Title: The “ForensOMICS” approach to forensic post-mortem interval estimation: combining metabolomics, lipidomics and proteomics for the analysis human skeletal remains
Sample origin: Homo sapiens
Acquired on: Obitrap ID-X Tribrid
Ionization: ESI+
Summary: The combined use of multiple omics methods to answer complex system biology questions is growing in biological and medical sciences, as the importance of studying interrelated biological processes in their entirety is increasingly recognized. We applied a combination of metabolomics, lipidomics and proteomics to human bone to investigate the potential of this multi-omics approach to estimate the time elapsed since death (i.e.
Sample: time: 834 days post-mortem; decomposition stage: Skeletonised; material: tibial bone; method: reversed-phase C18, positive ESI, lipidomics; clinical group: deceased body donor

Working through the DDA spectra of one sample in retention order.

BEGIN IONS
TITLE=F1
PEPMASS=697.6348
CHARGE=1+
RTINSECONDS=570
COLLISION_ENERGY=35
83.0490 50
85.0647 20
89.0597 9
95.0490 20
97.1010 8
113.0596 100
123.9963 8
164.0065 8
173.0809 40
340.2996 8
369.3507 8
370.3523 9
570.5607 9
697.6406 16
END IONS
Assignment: Formula C43H84O6 ([M+H]+), rings plus double bonds: 2. No structure assigned.
Annotated peaks: m/z 83.0490 C5H7O+ | m/z 85.0647 C5H9O+ | m/z 95.0490 C6H7O+ | m/z 97.1010 C7H13+ | m/z 113.0596 C6H9O2+ | m/z 173.0809 C8H13O4+ | m/z 369.3507 C27H45+ | m/z 697.6406 precursor

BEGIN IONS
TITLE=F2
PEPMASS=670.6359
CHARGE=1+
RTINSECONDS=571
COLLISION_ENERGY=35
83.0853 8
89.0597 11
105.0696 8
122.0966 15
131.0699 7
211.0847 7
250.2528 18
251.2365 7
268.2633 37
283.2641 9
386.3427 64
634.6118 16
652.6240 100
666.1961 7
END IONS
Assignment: Likely formula C41H83NO5 ([M+H]+, ion C41H84NO5+).
Annotated peaks: m/z 83.0853 C6H11+ | m/z 105.0696 C8H9+ | m/z 122.0966 C8H12N+ | m/z 131.0699 C6H11O3+ | m/z 250.2528 C17H32N+ | m/z 251.2365 C17H31O+ | m/z 268.2633 C17H34NO+ | m/z 634.6118 C41H80NO3+ (loss of 2 H2O) | m/z 652.6240 C41H82NO4+ (loss of H2O)

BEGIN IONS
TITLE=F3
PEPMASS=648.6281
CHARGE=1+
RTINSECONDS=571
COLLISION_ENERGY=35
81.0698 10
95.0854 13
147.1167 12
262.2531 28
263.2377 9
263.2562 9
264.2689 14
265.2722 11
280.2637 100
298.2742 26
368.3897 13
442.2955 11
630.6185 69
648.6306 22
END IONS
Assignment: The ion is C42H82NO3+.
Annotated peaks: m/z 81.0698 C6H9+ | m/z 95.0854 C7H11+ | m/z 147.1167 C11H15+ | m/z 262.2531 C18H32N+ | m/z 263.2377 C18H31O+ | m/z 264.2689 C18H34N+ | m/z 280.2637 C18H34NO+ | m/z 298.2742 C18H36NO2+ | m/z 368.3897 C24H50NO+ | m/z 630.6185 C42H80NO2+ (loss of H2O) | m/z 648.6306 precursor

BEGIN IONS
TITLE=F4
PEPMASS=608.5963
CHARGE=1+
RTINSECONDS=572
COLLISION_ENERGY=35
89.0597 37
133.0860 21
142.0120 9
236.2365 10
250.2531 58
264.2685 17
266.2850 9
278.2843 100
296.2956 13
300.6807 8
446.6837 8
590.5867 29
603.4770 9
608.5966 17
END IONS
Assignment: Likely formula C39H77NO3 ([M+H]+, ion C39H78NO3+). Likely class: Sphingolipids.
Annotated peaks: m/z 236.2365 C16H30N+ | m/z 250.2531 C17H32N+ | m/z 264.2685 C18H34N+ | m/z 266.2850 C18H36N+ | m/z 278.2843 C19H36N+ | m/z 296.2956 C19H38NO+ | m/z 590.5867 C39H76NO2+ (loss of H2O) | m/z 608.5966 precursor

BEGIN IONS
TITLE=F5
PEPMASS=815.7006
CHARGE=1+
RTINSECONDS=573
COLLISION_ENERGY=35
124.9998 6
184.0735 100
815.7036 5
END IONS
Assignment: [M+H]+ of SM 42:1;O2, C47H95N2O6P.
Annotated peaks: m/z 124.9998 C2H6O4P+ | m/z 184.0735 C5H15NO4P+ | m/z 815.7036 precursor

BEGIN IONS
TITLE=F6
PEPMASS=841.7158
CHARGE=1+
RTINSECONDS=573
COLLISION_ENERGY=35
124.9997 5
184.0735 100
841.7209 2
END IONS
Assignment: Lipid: SM 44:2;O2 (C49H97N2O6P, [M+H]+).
Annotated peaks: m/z 124.9997 C2H6O4P+ | m/z 184.0735 C5H15NO4P+ | m/z 841.7209 precursor

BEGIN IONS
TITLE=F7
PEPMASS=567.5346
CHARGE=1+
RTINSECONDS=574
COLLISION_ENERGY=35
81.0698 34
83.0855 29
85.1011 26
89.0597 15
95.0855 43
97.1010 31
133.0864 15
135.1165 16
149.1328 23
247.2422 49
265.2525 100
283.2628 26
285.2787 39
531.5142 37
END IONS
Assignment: The ion is C36H71O4+. Likely class: Fatty Acyls.
Annotated peaks: m/z 81.0698 C6H9+ | m/z 83.0855 C6H11+ | m/z 85.1011 C6H13+ | m/z 95.0855 C7H11+ | m/z 97.1010 C7H13+ | m/z 135.1165 C10H15+ | m/z 149.1328 C11H17+ | m/z 247.2422 C18H31+ | m/z 265.2525 C18H33O+ | m/z 283.2628 C18H35O2+ | m/z 285.2787 C18H37O2+ | m/z 531.5142 C36H67O2+ (loss of 2 H2O)

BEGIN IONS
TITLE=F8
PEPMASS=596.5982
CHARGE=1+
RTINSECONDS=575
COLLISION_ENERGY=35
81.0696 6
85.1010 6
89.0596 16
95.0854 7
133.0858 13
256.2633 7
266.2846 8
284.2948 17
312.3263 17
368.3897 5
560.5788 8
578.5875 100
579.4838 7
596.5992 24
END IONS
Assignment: Level 3: C38H77NO3 | [M+H]+ | Cer 38:0;O2 or isomer. Compound class: ceramide.
Annotated peaks: m/z 95.0854 C7H11+ | m/z 256.2633 C16H34NO+ | m/z 266.2846 C18H36N+ | m/z 284.2948 C18H38NO+ | m/z 312.3263 C20H42NO+ | m/z 578.5875 C38H76NO2+ (loss of H2O) | m/z 596.5992 precursor

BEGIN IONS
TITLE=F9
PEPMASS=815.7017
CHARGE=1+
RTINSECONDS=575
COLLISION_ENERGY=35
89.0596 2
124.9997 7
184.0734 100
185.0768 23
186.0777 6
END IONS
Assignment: sphingomyelin; SM 42:1;O2; C47H95N2O6P; [M+H]+.
Annotated peaks: m/z 124.9997 C2H6O4P+ | m/z 184.0734 C5H15NO4P+

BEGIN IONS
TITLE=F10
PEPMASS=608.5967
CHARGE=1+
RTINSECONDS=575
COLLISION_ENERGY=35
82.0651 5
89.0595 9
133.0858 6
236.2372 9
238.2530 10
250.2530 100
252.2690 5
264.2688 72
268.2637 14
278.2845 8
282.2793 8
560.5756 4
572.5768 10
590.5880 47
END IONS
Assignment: Fragments are those of a ceramide. Mass fits Cer 39:1;O2, C39H77NO3, as [M+H]+.
Annotated peaks: m/z 82.0651 C5H8N+ | m/z 236.2372 C16H30N+ | m/z 238.2530 C16H32N+ | m/z 250.2530 C17H32N+ | m/z 252.2690 C17H34N+ | m/z 264.2688 C18H34N+ | m/z 268.2637 C17H34NO+ | m/z 278.2845 C19H36N+ | m/z 282.2793 C18H36NO+ | m/z 572.5768 C39H74NO+ (loss of 2 H2O) | m/z 590.5880 C39H76NO2+ (loss of H2O)

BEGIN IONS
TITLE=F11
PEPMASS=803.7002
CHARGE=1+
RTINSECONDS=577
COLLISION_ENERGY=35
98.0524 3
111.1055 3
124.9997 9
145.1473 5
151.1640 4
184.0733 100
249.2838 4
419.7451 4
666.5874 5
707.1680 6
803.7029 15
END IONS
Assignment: [M+H]+ of SM 41:0;O2, C46H95N2O6P (rule-based lipid annotation).
Annotated peaks: m/z 124.9997 C2H6O4P+ | m/z 184.0733 C5H15NO4P+ | m/z 803.7029 precursor

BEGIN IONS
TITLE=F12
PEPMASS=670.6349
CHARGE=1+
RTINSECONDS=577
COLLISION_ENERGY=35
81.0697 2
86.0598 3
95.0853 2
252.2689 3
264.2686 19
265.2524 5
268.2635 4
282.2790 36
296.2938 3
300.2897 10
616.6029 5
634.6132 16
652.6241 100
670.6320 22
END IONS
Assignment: Likely formula C41H83NO5 ([M+H]+, ion C41H84NO5+).
Annotated peaks: m/z 264.2686 C18H34N+ | m/z 265.2524 C18H33O+ | m/z 268.2635 C17H34NO+ | m/z 282.2790 C18H36NO+ | m/z 300.2897 C18H38NO2+ | m/z 616.6029 C41H78NO2+ (loss of 3 H2O) | m/z 634.6132 C41H80NO3+ (loss of 2 H2O) | m/z 652.6241 C41H82NO4+ (loss of H2O) | m/z 670.6320 precursor

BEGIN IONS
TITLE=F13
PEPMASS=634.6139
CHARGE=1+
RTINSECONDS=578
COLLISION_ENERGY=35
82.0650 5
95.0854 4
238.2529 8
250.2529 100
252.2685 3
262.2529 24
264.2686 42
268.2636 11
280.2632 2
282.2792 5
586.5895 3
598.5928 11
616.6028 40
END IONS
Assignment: [M+H]+ of Cer 41:2;O2, C41H79NO3 (rule-based lipid annotation). May be an in-source fragment of F12.
Annotated peaks: m/z 82.0650 C5H8N+ | m/z 238.2529 C16H32N+ | m/z 250.2529 C17H32N+ | m/z 262.2529 C18H32N+ | m/z 264.2686 C18H34N+ | m/z 268.2636 C17H34NO+ | m/z 282.2792 C18H36NO+ | m/z 598.5928 C41H76NO+ (loss of 2 H2O) | m/z 616.6028 C41H78NO2+ (loss of H2O)

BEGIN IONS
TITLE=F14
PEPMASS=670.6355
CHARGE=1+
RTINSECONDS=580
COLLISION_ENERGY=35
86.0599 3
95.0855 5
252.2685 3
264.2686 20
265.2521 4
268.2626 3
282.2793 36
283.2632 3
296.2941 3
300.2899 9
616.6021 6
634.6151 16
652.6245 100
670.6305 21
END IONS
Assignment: Likely formula C41H83NO5 ([M+H]+, ion C41H84NO5+).
Annotated peaks: m/z 95.0855 C7H11+ | m/z 264.2686 C18H34N+ | m/z 282.2793 C18H36NO+ | m/z 300.2899 C18H38NO2+ | m/z 616.6021 C41H78NO2+ (loss of 3 H2O) | m/z 634.6151 C41H80NO3+ (loss of 2 H2O) | m/z 652.6245 C41H82NO4+ (loss of H2O) | m/z 670.6305 precursor

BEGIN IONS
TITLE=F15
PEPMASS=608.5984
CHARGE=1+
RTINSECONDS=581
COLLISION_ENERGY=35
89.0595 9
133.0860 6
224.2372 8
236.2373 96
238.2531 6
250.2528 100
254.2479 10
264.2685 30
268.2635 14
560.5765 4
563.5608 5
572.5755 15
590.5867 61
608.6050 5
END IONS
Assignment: Likely formula C39H77NO3 ([M+H]+, ion C39H78NO3+). Likely class: Sphingolipids.
Annotated peaks: m/z 224.2372 C15H30N+ | m/z 236.2373 C16H30N+ | m/z 238.2531 C16H32N+ | m/z 250.2528 C17H32N+ | m/z 254.2479 C16H32NO+ | m/z 264.2685 C18H34N+ | m/z 268.2635 C17H34NO+ | m/z 560.5765 C38H74NO+ (loss of CH4O2) | m/z 572.5755 C39H74NO+ (loss of 2 H2O) | m/z 590.5867 C39H76NO2+ (loss of H2O)

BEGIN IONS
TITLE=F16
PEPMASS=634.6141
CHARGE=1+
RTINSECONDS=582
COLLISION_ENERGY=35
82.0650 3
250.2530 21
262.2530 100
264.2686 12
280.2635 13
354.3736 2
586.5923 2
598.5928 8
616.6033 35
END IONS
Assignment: The ion is C41H80NO3+. Likely class: Fatty Acyls.
Annotated peaks: m/z 250.2530 C17H32N+ | m/z 262.2530 C18H32N+ | m/z 264.2686 C18H34N+ | m/z 280.2635 C18H34NO+ | m/z 598.5928 C41H76NO+ (loss of 2 H2O) | m/z 616.6033 C41H78NO2+ (loss of H2O)

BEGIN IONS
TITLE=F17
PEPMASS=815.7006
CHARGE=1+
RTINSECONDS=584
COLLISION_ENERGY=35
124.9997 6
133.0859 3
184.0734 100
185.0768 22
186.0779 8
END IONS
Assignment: Fragments are those of a sphingomyelin. Mass fits SM 42:1;O2, C47H95N2O6P, as [M+H]+.
Annotated peaks: m/z 124.9997 C2H6O4P+ | m/z 184.0734 C5H15NO4P+

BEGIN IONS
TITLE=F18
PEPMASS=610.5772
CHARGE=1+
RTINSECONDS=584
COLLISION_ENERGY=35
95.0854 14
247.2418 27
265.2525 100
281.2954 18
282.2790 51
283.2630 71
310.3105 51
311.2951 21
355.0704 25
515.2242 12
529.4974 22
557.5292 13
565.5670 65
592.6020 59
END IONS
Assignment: The ion is C38H76NO4+. Likely class: Fatty Acyls.
Annotated peaks: m/z 95.0854 C7H11+ | m/z 247.2418 C18H31+ | m/z 265.2525 C18H33O+ | m/z 282.2790 C18H36NO+ | m/z 283.2630 C18H35O2+ | m/z 310.3105 C20H40NO+ | m/z 311.2951 C20H39O2+ | m/z 529.4974 C36H65O2+ (loss of C2H11NO2) | m/z 557.5292 C38H69O2+ (loss of 2 H2O + NH3)

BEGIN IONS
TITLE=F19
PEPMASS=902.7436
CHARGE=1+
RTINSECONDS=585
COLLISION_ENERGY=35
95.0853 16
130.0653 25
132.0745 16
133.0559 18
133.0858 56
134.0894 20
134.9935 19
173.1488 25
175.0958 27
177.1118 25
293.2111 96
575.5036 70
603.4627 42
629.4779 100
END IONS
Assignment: The ion is C55H100NO8+. Likely class: Glycerolipids.
Annotated peaks: m/z 95.0853 C7H11+ | m/z 175.0958 C8H15O4+ | m/z 293.2111 C18H29O3+ | m/z 575.5036 C37H67O4+ | m/z 603.4627 C37H63O6+ | m/z 629.4779 C39H65O6+

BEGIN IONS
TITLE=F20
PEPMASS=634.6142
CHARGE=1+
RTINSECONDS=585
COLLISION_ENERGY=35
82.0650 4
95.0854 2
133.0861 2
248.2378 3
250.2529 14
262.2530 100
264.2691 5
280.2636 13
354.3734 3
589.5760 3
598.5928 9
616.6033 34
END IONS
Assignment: The ion is C41H80NO3+. Likely class: Fatty Acyls.
Annotated peaks: m/z 250.2529 C17H32N+ | m/z 262.2530 C18H32N+ | m/z 264.2691 C18H34N+ | m/z 280.2636 C18H34NO+ | m/z 598.5928 C41H76NO+ (loss of 2 H2O) | m/z 616.6033 C41H78NO2+ (loss of H2O)

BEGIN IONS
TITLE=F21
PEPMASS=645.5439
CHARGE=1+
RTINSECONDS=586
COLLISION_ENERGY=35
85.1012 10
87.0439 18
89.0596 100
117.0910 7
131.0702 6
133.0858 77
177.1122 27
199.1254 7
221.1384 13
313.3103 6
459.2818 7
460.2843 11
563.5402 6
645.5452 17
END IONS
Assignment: Ion formula probably C39H74NaO5+.
Annotated peaks: m/z 85.1012 C6H13+ | m/z 87.0439 C4H7O2+ | m/z 117.0910 C6H13O2+ | m/z 131.0702 C6H11O3+ | m/z 313.3103 C20H41O2+ | m/z 563.5402 C37H71O3+ (loss of C2H3NaO2) | m/z 645.5452 precursor

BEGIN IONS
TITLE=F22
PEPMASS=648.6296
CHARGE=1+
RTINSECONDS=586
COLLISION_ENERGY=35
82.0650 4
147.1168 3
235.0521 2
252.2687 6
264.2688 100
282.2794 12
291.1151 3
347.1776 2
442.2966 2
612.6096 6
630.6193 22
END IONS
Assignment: Cer 18:1;O2/24:1, C42H81NO3, [M+H]+; ceramide by its class-specific fragments.
Annotated peaks: m/z 82.0650 C5H8N+ | m/z 252.2687 C17H34N+ | m/z 264.2688 C18H34N+ | m/z 282.2794 C18H36NO+ | m/z 612.6096 C42H78NO+ (loss of 2 H2O) | m/z 630.6193 C42H80NO2+ (loss of H2O)

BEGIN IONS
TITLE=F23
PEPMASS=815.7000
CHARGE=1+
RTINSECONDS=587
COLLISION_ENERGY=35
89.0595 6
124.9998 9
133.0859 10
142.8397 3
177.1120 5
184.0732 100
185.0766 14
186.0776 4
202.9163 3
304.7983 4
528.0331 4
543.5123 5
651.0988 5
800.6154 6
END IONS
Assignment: [M+H]+ of SM 42:1;O2, C47H95N2O6P (rule-based lipid annotation).
Annotated peaks: m/z 124.9998 C2H6O4P+ | m/z 184.0732 C5H15NO4P+

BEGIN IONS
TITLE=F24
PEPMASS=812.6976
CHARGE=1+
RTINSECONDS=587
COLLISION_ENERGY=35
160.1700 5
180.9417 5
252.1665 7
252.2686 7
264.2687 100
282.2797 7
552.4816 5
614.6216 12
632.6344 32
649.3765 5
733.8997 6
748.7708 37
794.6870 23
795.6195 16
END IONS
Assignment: Lipid: HexCer 18:1;O2/24:0 (C48H93NO8, [M+H]+). Double-bond positions are not determined.
Annotated peaks: m/z 160.1700 C9H22NO+ | m/z 252.2686 C17H34N+ | m/z 264.2687 C18H34N+ | m/z 282.2797 C18H36NO+ | m/z 614.6216 C42H80NO+ | m/z 632.6344 C42H82NO2+ | m/z 794.6870 C48H92NO7+ (loss of H2O)

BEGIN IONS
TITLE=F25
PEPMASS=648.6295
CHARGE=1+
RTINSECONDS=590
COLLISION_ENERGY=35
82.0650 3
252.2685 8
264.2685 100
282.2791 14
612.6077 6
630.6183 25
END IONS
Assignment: ceramide; Cer 18:1;O2/24:1; C42H81NO3; [M+H]+.
Annotated peaks: m/z 252.2685 C17H34N+ | m/z 264.2685 C18H34N+ | m/z 282.2791 C18H36NO+ | m/z 612.6077 C42H78NO+ (loss of 2 H2O) | m/z 630.6183 C42H80NO2+ (loss of H2O)

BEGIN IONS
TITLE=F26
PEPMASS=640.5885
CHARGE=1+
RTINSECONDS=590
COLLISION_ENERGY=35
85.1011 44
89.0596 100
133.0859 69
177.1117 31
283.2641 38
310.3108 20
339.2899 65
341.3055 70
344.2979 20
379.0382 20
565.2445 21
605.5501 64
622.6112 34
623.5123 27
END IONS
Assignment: The ion is C39H78NO5+. Likely class: Glycerolipids.
Annotated peaks: m/z 85.1011 C6H13+ | m/z 283.2641 C18H35O2+ | m/z 310.3108 C20H40NO+ | m/z 339.2899 C21H39O3+ | m/z 341.3055 C21H41O3+ | m/z 605.5501 C39H73O4+ (loss of H2O + NH3)

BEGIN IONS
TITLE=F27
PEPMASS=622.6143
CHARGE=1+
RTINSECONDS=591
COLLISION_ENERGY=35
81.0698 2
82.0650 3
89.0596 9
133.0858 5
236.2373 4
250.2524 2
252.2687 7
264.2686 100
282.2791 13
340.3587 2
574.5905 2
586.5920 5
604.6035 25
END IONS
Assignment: Lipid: Cer 18:1;O2/22:0 (C40H79NO3, [M+H]+). Double-bond positions are not determined.
Annotated peaks: m/z 252.2687 C17H34N+ | m/z 264.2686 C18H34N+ | m/z 282.2791 C18H36NO+ | m/z 586.5920 C40H76NO+ (loss of 2 H2O) | m/z 604.6035 C40H78NO2+ (loss of H2O)

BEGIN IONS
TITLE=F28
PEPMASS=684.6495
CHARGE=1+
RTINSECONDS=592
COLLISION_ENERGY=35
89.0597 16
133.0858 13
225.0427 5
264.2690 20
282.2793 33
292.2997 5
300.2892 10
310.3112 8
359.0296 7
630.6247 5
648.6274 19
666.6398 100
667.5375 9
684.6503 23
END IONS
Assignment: Likely formula C42H85NO5 ([M+H]+, ion C42H86NO5+). Likely class: Sphingolipids.
Annotated peaks: m/z 264.2690 C18H34N+ | m/z 282.2793 C18H36NO+ | m/z 292.2997 C20H38N+ | m/z 300.2892 C18H38NO2+ | m/z 310.3112 C20H40NO+ | m/z 648.6274 C42H82NO3+ (loss of 2 H2O) | m/z 666.6398 C42H84NO4+ (loss of H2O) | m/z 684.6503 precursor

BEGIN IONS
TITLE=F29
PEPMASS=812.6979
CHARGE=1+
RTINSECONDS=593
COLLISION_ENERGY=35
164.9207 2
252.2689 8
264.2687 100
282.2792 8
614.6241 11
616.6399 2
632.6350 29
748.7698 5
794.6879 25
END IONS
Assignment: hexosylceramide; HexCer 18:1;O2/24:0; C48H93NO8; [M+H]+.
Annotated peaks: m/z 252.2689 C17H34N+ | m/z 264.2687 C18H34N+ | m/z 282.2792 C18H36NO+ | m/z 614.6241 C42H80NO+ | m/z 632.6350 C42H82NO2+ | m/z 794.6879 C48H92NO7+ (loss of H2O)

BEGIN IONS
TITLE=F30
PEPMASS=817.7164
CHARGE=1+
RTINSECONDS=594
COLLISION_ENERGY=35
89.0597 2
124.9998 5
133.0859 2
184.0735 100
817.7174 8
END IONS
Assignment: Lipid: SM 42:0;O2 (C47H97N2O6P, [M+H]+).
Annotated peaks: m/z 124.9998 C2H6O4P+ | m/z 184.0735 C5H15NO4P+ | m/z 817.7174 precursor

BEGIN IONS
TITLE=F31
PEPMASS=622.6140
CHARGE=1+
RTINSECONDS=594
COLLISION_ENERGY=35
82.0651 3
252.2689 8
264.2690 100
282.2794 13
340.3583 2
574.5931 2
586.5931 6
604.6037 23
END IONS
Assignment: Cer 18:1;O2/22:0, C40H79NO3, [M+H]+; ceramide by its class-specific fragments.
Annotated peaks: m/z 252.2689 C17H34N+ | m/z 264.2690 C18H34N+ | m/z 282.2794 C18H36NO+ | m/z 586.5931 C40H76NO+ (loss of 2 H2O) | m/z 604.6037 C40H78NO2+ (loss of H2O)

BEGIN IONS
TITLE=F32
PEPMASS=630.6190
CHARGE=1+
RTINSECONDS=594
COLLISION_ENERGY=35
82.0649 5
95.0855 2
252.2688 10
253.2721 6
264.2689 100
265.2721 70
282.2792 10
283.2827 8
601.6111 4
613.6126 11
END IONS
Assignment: The ion is C42H80NO2+. Likely class: Sphingolipids.
Annotated peaks: m/z 82.0649 C5H8N+ | m/z 252.2688 C17H34N+ | m/z 264.2689 C18H34N+ | m/z 282.2792 C18H36NO+

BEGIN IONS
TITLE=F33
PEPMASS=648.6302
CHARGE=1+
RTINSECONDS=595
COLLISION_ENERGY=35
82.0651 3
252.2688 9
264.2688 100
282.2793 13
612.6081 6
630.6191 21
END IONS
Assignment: Fragments are those of a ceramide. Mass fits Cer 18:1;O2/24:1, C42H81NO3, as [M+H]+. Possibly an in-source product of F28.
Annotated peaks: m/z 252.2688 C17H34N+ | m/z 264.2688 C18H34N+ | m/z 282.2793 C18H36NO+ | m/z 612.6081 C42H78NO+ (loss of 2 H2O) | m/z 630.6191 C42H80NO2+ (loss of H2O)
